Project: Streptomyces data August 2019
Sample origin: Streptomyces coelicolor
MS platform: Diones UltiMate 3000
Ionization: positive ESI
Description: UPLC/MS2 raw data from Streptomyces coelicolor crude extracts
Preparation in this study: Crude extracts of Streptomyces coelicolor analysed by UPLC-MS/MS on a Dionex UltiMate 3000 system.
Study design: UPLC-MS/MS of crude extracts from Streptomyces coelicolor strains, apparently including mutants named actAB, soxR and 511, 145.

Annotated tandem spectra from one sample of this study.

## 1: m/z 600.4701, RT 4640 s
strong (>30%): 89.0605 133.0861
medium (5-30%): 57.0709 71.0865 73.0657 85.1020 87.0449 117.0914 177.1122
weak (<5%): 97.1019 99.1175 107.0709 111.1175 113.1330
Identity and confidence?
C30H62O10, seen as [M+NH4]+. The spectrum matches Polidocanol, CCCCCCCCCCCCOCCOCCOCCOCCOCCOCCOCCOCCOCCO (MSI level 2). Chain isomers are possible. Class: Organic oxygen compounds / Organooxygen compounds.
Assigned peaks: 177.1122: C8H17O4+; 133.0861: C6H13O3+; 117.0914: C6H13O2+; 113.1330: C8H17+; 111.1175: C8H15+; 107.0709: C4H11O3+; 99.1175: C7H15+; 97.1019: C7H13+; 89.0605: C4H9O2+; 87.0449: C4H7O2+; 85.1020: C6H13+; 73.0657: C4H9O+; 71.0865: C5H11+; 57.0709: C4H9+

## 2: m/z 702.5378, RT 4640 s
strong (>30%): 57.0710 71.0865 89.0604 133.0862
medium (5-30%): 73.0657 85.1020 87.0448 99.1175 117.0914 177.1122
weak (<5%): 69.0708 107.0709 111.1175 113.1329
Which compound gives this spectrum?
Likely formula C35H72O12 ([M+NH4]+, ion C35H76NO12+). Likely class: Organooxygen compounds. Estimated probability 0.96.
Assigned peaks: 177.1122: C8H17O4+; 133.0862: C6H13O3+; 117.0914: C6H13O2+; 99.1175: C7H15+; 89.0604: C4H9O2+; 87.0448: C4H7O2+; 85.1020: C6H13+; 73.0657: C4H9O+; 71.0865: C5H11+; 57.0710: C4H9+
Ranked candidates for C35H72O12 [M+NH4]+: CCCCCCCCCCCCCOCCOCCOCCOCCOCCOCCOCCOCCOCCOCCOCCO 30%; CC(C)CCCCCCCCCCOCCOCCOCCOCCOCCOCCOCCOCCOCCOCCOCCO 8%; not listed 62%

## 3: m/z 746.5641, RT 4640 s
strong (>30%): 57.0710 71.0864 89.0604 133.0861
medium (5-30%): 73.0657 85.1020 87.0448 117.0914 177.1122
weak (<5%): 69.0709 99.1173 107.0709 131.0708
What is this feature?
Likely formula C37H76O13 ([M+NH4]+, ion C37H80NO13+). Likely class: Organooxygen compounds. Estimated probability 0.98.
Assigned peaks: 177.1122: C8H17O4+; 133.0861: C6H13O3+; 131.0708: C6H11O3+; 117.0914: C6H13O2+; 89.0604: C4H9O2+; 87.0448: C4H7O2+; 85.1020: C6H13+; 73.0657: C4H9O+; 71.0864: C5H11+; 57.0710: C4H9+
Ranked candidates for C37H76O13 [M+NH4]+: CCCCCCCCCCCCCOCCOCCOCCOCCOCCOCCOCCOCCOCCOCCOCCOCCO 30%; CC(C)CCCCCCCCCCOCCOCCOCCOCCOCCOCCOCCOCCOCCOCCOCCOCCO 6%; not listed 64%

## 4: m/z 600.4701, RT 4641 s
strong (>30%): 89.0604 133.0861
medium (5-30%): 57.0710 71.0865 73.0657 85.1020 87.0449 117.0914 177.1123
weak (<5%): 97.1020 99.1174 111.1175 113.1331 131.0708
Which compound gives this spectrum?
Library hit: Polidocanol; C30H62O10; [M+NH4]+; CCCCCCCCCCCCOCCOCCOCCOCCOCCOCCOCCOCCOCCO. Branching and double-bond position are not determined by this spectrum. (Organic oxygen compounds / Organooxygen compounds).
Assigned peaks: 177.1123: C8H17O4+; 133.0861: C6H13O3+; 131.0708: C6H11O3+; 117.0914: C6H13O2+; 113.1331: C8H17+; 111.1175: C8H15+; 99.1174: C7H15+; 97.1020: C7H13+; 89.0604: C4H9O2+; 87.0449: C4H7O2+; 85.1020: C6H13+; 73.0657: C4H9O+; 71.0865: C5H11+; 57.0710: C4H9+

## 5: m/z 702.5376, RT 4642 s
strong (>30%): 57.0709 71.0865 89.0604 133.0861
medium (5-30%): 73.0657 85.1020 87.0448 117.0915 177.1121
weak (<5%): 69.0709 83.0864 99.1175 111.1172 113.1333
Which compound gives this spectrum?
Likely formula C35H72O12 ([M+NH4]+, ion C35H76NO12+). Likely class: Organooxygen compounds. Estimated probability 0.96.
Assigned peaks: 133.0861: C6H13O3+; 117.0915: C6H13O2+; 89.0604: C4H9O2+; 87.0448: C4H7O2+; 85.1020: C6H13+; 73.0657: C4H9O+; 71.0865: C5H11+; 57.0709: C4H9+
Ranked candidates for C35H72O12 [M+NH4]+: CCCCCCCCCCCCCOCCOCCOCCOCCOCCOCCOCCOCCOCCOCCOCCO 30%; CC(C)CCCCCCCCCCOCCOCCOCCOCCOCCOCCOCCOCCOCCOCCOCCO 8%; not listed 62%

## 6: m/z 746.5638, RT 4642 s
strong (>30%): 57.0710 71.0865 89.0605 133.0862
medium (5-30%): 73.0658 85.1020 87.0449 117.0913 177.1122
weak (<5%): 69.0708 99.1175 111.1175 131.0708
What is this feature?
Likely formula C37H76O13 ([M+NH4]+, ion C37H80NO13+). Likely class: Organooxygen compounds. Estimated probability 0.98.
Assigned peaks: 177.1122: C8H17O4+; 133.0862: C6H13O3+; 117.0913: C6H13O2+; 99.1175: C7H15+; 89.0605: C4H9O2+; 87.0449: C4H7O2+; 85.1020: C6H13+; 73.0658: C4H9O+; 71.0865: C5H11+; 57.0710: C4H9+
Ranked candidates for C37H76O13 [M+NH4]+: CCCCCCCCCCCCCOCCOCCOCCOCCOCCOCCOCCOCCOCCOCCOCCOCCO 30%; CC(C)CCCCCCCCCCOCCOCCOCCOCCOCCOCCOCCOCCOCCOCCOCCOCCO 6%; not listed 64%

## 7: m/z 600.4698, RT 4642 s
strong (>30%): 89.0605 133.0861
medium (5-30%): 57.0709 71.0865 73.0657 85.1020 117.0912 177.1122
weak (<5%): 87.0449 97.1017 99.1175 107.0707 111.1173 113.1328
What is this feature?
Neutral formula C30H62O10 ([M+NH4]+); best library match Polidocanol, SMILES CCCCCCCCCCCCOCCOCCOCCOCCOCCOCCOCCOCCOCCO. The spectrum does not place double bonds or branches. Compound class: Organic oxygen compounds > Organooxygen compounds.
Assigned peaks: 133.0861: C6H13O3+; 117.0912: C6H13O2+; 113.1328: C8H17+; 111.1173: C8H15+; 107.0707: C4H11O3+; 99.1175: C7H15+; 97.1017: C7H13+; 89.0605: C4H9O2+; 87.0449: C4H7O2+; 85.1020: C6H13+; 73.0657: C4H9O+; 71.0865: C5H11+; 57.0709: C4H9+

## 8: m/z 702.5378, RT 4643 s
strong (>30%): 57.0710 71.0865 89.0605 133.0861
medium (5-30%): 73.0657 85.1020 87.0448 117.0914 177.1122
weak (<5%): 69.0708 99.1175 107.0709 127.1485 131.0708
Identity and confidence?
Likely formula C35H72O12 ([M+NH4]+, ion C35H76NO12+). Likely class: Organooxygen compounds. Estimated probability 0.96.
Assigned peaks: 133.0861: C6H13O3+; 117.0914: C6H13O2+; 89.0605: C4H9O2+; 87.0448: C4H7O2+; 85.1020: C6H13+; 73.0657: C4H9O+; 71.0865: C5H11+; 57.0710: C4H9+
Ranked candidates for C35H72O12 [M+NH4]+: CCCCCCCCCCCCCOCCOCCOCCOCCOCCOCCOCCOCCOCCOCCOCCO 30%; CC(C)CCCCCCCCCCOCCOCCOCCOCCOCCOCCOCCOCCOCCOCCOCCO 8%; not listed 62%

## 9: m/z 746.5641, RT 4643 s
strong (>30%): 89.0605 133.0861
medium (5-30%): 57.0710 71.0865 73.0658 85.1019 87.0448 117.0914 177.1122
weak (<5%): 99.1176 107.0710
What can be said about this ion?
Likely formula C37H76O13 ([M+NH4]+, ion C37H80NO13+). Likely class: Organooxygen compounds. Estimated probability 0.98.
Assigned peaks: 177.1122: C8H17O4+; 133.0861: C6H13O3+; 117.0914: C6H13O2+; 89.0605: C4H9O2+; 87.0448: C4H7O2+; 85.1019: C6H13+; 73.0658: C4H9O+; 71.0865: C5H11+; 57.0710: C4H9+
Ranked candidates for C37H76O13 [M+NH4]+: CCCCCCCCCCCCCOCCOCCOCCOCCOCCOCCOCCOCCOCCOCCOCCOCCO 30%; CC(C)CCCCCCCCCCOCCOCCOCCOCCOCCOCCOCCOCCOCCOCCOCCOCCO 6%; not listed 64%

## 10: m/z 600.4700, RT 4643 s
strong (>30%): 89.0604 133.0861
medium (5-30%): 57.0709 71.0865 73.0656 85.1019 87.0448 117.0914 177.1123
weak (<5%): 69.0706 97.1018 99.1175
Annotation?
C30H62O10, seen as [M+NH4]+. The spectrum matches Polidocanol, CCCCCCCCCCCCOCCOCCOCCOCCOCCOCCOCCOCCOCCO (MSI level 2). The spectrum does not place double bonds or branches. Compound class: Organooxygen compounds.
Assigned peaks: 177.1123: C8H17O4+; 133.0861: C6H13O3+; 117.0914: C6H13O2+; 99.1175: C7H15+; 97.1018: C7H13+; 89.0604: C4H9O2+; 87.0448: C4H7O2+; 85.1019: C6H13+; 73.0656: C4H9O+; 71.0865: C5H11+; 69.0706: C5H9+; 57.0709: C4H9+

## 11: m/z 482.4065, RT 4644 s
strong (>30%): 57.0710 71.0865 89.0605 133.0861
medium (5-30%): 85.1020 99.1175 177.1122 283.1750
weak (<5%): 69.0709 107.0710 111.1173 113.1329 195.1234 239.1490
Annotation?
Likely formula C25H52O7 ([M+NH4]+, ion C25H56NO7+). Likely class: Organooxygen compounds. Estimated probability 1.00.
Assigned peaks: 99.1175: C7H15+; 85.1020: C6H13+; 71.0865: C5H11+; 57.0710: C4H9+
Ranked candidates for C25H52O7 [M+NH4]+: CCCCCCCCCCCCCOCCOCCOCCOCCOCCOCCO 30%; CC(C)CCCCCCCCCCOCCOCCOCCOCCOCCOCCO 11%; not listed 59%

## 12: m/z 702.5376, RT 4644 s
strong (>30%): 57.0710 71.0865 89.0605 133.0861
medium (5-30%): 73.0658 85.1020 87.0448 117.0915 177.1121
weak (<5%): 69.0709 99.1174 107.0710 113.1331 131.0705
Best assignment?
Likely formula C35H72O12 ([M+NH4]+, ion C35H76NO12+). Likely class: Organooxygen compounds. Estimated probability 0.96.
Assigned peaks: 133.0861: C6H13O3+; 117.0915: C6H13O2+; 89.0605: C4H9O2+; 87.0448: C4H7O2+; 85.1020: C6H13+; 73.0658: C4H9O+; 71.0865: C5H11+; 57.0710: C4H9+
Ranked candidates for C35H72O12 [M+NH4]+: CCCCCCCCCCCCCOCCOCCOCCOCCOCCOCCOCCOCCOCCOCCOCCO 30%; CC(C)CCCCCCCCCCOCCOCCOCCOCCOCCOCCOCCOCCOCCOCCOCCO 8%; not listed 62%
